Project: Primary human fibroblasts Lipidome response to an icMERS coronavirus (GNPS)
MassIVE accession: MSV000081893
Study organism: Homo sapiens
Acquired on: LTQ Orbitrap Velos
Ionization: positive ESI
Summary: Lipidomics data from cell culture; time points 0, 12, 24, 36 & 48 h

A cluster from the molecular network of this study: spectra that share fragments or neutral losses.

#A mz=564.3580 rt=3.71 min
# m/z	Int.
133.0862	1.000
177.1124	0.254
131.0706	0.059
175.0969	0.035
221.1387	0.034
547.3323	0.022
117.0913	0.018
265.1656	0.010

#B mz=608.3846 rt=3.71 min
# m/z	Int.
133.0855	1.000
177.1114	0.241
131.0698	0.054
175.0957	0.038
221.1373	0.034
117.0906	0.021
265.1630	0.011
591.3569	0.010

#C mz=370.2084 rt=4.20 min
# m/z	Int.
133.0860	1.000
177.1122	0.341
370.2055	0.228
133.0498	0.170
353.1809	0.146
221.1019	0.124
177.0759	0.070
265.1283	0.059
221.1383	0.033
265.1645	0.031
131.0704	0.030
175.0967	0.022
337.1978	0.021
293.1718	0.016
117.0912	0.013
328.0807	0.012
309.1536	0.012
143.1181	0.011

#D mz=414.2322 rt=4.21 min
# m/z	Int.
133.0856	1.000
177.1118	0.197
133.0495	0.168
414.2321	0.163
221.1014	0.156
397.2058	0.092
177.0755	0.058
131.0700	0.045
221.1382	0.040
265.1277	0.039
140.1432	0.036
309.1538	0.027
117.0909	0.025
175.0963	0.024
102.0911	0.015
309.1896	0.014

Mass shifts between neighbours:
B vs A: delta m/z 44.0266, +C2H4O
A vs C: delta m/z 194.1497, +C9H22O4
A vs D: delta m/z 150.1259, +C7H18O3

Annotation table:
A: [M+NH4]+ of C24H50O13: dodecaethylene glycol, OCCOCCOCCOCCOCCOCCOCCOCCOCCOCCOCCOCCO.
B: [M+NH4]+ of C26H54O14: HO-PEG13-OH, OCCOCCOCCOCCOCCOCCOCCOCCOCCOCCOCCOCCOCCO. Likely class: Organooxygen compounds. Estimated probability 0.93.
C: Best formula C15H28O9 as [M+NH4]+; not identified further.
D: Formula C17H32O10 ([M+NH4]+), rings plus double bonds: 2. No structure assigned.
